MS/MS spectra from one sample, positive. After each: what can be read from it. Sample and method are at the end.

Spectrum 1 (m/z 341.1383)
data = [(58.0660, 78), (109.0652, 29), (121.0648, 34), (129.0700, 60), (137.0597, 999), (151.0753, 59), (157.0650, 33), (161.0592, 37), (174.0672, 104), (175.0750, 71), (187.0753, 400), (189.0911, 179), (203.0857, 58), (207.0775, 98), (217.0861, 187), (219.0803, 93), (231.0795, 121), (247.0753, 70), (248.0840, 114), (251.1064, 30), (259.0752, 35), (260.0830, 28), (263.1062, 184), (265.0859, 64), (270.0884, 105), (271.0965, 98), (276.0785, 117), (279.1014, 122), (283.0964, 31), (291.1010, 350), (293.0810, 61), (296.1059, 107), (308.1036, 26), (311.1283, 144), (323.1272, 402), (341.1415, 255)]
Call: The ion is C20H21O5+. Energy setting: 27.5.
Annotated peaks: 129.0700: C10H9+; 137.0597: C8H9O2+; 151.0753: C9H11O2+; 174.0672: C11H10O2+•; 175.0750: C11H11O2+; 187.0753: C12H11O2+; 189.0911: C12H13O2+; 203.0857: C16H11+; 217.0861: C13H13O3+; 219.0803: C16H11O+; 247.0753: C17H11O2+; 248.0840: C17H12O2+•; 263.1062: C18H15O2+; 265.0859: C17H13O3+; 270.0884: C16H14O4+•; 271.0965: C16H15O4+; 276.0785: C18H12O3+•; 279.1014: C18H15O3+; 291.1010: C19H15O3+; 293.0810: C18H13O4+; 311.1283: C19H19O4+; 323.1272: C20H19O4+; 341.1415: C20H21O5+ (precursor)

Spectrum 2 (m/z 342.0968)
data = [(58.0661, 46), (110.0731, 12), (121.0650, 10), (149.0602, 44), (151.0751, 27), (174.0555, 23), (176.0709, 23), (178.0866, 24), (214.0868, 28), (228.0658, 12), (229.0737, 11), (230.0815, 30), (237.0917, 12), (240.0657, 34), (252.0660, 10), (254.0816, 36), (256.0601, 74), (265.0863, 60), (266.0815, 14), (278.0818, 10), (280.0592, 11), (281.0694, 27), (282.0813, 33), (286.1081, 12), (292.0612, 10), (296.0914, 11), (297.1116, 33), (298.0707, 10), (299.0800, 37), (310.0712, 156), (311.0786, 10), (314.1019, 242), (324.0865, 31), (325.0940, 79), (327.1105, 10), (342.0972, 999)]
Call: The ion is C18H16NO6+. Energy setting: 27.5.
Annotated peaks: 58.0661: C3H8N+; 121.0650: C8H9O+; 149.0602: C9H9O2+; 151.0751: C9H11O2+; 174.0555: C10H8NO2+; 176.0709: C10H10NO2+; 178.0866: C10H12NO2+; 214.0868: C13H12NO2+; 228.0658: C13H10NO3+; 230.0815: C13H12NO3+; 237.0917: C16H13O2+; 240.0657: C14H10NO3+; 252.0660: C15H10NO3+; 254.0816: C15H12NO3+; 256.0601: C14H10NO4+; 265.0863: C17H13O3+; 266.0815: C16H12NO3+; 278.0818: C17H12NO3+; 281.0694: C16H11NO4+•; 286.1081: C16H16NO4+; 292.0612: C17H10NO4+; 296.0914: C17H14NO4+; 298.0707: C16H12NO5+; 299.0800: C16H13NO5+•; 310.0712: C17H12NO5+; 314.1019: C17H16NO5+; 324.0865: C18H14NO5+; 325.0940: C18H15NO5+•; 342.0972: C18H16NO6+ (precursor)

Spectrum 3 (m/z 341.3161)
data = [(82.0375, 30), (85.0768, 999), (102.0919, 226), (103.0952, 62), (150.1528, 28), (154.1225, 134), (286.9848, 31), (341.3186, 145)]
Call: The ion is C20H41N2O2+. Energy setting: 27.5.
Annotated peaks: 85.0768: C4H9N2+; 102.0919: C5H12NO+; 154.1225: C9H16NO+; 341.3186: C20H41N2O2+ (precursor)

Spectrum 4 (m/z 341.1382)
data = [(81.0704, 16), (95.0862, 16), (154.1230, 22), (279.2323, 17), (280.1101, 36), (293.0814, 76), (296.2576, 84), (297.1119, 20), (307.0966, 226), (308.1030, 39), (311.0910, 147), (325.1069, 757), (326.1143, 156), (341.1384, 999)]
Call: The ion is C20H21O5+. Energy setting: 27.5.
Annotated peaks: 293.0814: C18H13O4+; 307.0966: C19H15O4+; 311.0910: C18H15O5+; 325.1069: C19H17O5+; 326.1143: C19H18O5+•; 341.1384: C20H21O5+ (precursor)

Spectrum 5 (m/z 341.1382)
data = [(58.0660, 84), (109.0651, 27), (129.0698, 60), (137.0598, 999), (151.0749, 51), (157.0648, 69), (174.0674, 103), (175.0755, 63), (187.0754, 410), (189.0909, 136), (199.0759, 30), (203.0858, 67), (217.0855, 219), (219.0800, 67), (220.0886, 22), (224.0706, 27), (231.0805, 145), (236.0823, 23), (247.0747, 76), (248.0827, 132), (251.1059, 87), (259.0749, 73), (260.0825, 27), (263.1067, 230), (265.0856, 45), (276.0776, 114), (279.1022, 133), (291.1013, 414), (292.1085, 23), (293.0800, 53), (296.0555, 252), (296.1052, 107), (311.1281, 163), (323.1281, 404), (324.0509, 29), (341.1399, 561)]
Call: The ion is C20H21O5+. Energy setting: 27.5.
Annotated peaks: 129.0698: C10H9+; 137.0598: C8H9O2+; 151.0749: C9H11O2+; 157.0648: C11H9O+; 174.0674: C11H10O2+•; 175.0755: C11H11O2+; 187.0754: C12H11O2+; 189.0909: C12H13O2+; 203.0858: C16H11+; 217.0855: C13H13O3+; 219.0800: C16H11O+; 231.0805: C17H11O+; 247.0747: C17H11O2+; 248.0827: C17H12O2+•; 251.1059: C17H15O2+; 259.0749: C18H11O2+; 263.1067: C18H15O2+; 265.0856: C17H13O3+; 276.0776: C18H12O3+•; 279.1022: C18H15O3+; 291.1013: C19H15O3+; 293.0800: C18H13O4+; 296.1052: C18H16O4+•; 311.1281: C19H19O4+; 323.1281: C20H19O4+; 341.1399: C20H21O5+ (precursor)

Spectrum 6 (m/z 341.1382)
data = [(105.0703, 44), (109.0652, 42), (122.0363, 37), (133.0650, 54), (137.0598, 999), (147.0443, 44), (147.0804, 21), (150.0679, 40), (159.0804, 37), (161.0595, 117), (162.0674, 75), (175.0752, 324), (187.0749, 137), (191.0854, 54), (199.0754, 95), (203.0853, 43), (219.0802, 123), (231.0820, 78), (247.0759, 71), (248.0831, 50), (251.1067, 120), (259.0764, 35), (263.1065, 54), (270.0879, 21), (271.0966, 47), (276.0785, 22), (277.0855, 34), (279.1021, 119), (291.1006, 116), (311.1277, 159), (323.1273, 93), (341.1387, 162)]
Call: The ion is C20H21O5+. Energy setting: 27.5.
Annotated peaks: 105.0703: C8H9+; 109.0652: C7H9O+; 133.0650: C9H9O+; 137.0598: C8H9O2+; 147.0443: C9H7O2+; 161.0595: C10H9O2+; 175.0752: C11H11O2+; 187.0749: C12H11O2+; 191.0854: C15H11+; 199.0754: C13H11O2+; 203.0853: C16H11+; 219.0802: C16H11O+; 247.0759: C17H11O2+; 251.1067: C17H15O2+; 263.1065: C18H15O2+; 271.0966: C16H15O4+; 279.1021: C18H15O3+; 291.1006: C19H15O3+; 311.1277: C19H19O4+; 323.1273: C20H19O4+; 341.1387: C20H21O5+ (precursor)

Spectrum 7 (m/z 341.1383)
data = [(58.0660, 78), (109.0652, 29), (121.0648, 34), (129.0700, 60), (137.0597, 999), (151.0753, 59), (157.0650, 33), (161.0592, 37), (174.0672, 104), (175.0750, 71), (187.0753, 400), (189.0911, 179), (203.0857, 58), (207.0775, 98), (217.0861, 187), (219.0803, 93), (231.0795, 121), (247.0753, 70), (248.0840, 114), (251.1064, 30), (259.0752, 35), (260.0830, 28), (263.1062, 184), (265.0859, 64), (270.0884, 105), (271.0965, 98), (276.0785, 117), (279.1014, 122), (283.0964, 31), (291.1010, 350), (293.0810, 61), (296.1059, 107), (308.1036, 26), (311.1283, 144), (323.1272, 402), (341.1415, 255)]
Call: The ion is C20H21O5+. Energy setting: 27.5.
Annotated peaks: 129.0700: C10H9+; 137.0597: C8H9O2+; 151.0753: C9H11O2+; 174.0672: C11H10O2+•; 175.0750: C11H11O2+; 187.0753: C12H11O2+; 189.0911: C12H13O2+; 203.0857: C16H11+; 217.0861: C13H13O3+; 219.0803: C16H11O+; 247.0753: C17H11O2+; 248.0840: C17H12O2+•; 263.1062: C18H15O2+; 265.0859: C17H13O3+; 270.0884: C16H14O4+•; 271.0965: C16H15O4+; 276.0785: C18H12O3+•; 279.1014: C18H15O3+; 291.1010: C19H15O3+; 293.0810: C18H13O4+; 311.1283: C19H19O4+; 323.1272: C20H19O4+; 341.1415: C20H21O5+ (precursor)

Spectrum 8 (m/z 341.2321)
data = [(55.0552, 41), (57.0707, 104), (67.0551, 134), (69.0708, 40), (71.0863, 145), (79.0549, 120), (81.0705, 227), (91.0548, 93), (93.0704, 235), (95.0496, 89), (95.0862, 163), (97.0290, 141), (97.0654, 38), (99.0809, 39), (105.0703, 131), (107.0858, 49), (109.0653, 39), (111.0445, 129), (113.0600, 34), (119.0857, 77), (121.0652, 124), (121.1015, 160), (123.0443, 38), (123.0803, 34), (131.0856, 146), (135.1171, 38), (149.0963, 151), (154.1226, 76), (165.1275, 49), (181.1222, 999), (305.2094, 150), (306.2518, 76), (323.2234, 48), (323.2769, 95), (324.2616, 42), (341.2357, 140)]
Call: The ion is C19H33O5+. Energy setting: 27.5.
Annotated peaks: 55.0552: C4H7+; 57.0707: C4H9+; 67.0551: C5H7+; 69.0708: C5H9+; 71.0863: C5H11+; 79.0549: C6H7+; 81.0705: C6H9+; 91.0548: C7H7+; 93.0704: C7H9+; 95.0496: C6H7O+; 95.0862: C7H11+; 97.0290: C5H5O2+; 105.0703: C8H9+; 107.0858: C8H11+; 111.0445: C6H7O2+; 119.0857: C9H11+; 121.0652: C8H9O+; 121.1015: C9H13+; 131.0856: C10H11+; 149.0963: C10H13O+; 165.1275: C11H17O+; 181.1222: C11H17O2+; 341.2357: C19H33O5+ (precursor)

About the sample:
Species named by the depositors: Coptis chinensis
Instrument: Q Exactive
Study: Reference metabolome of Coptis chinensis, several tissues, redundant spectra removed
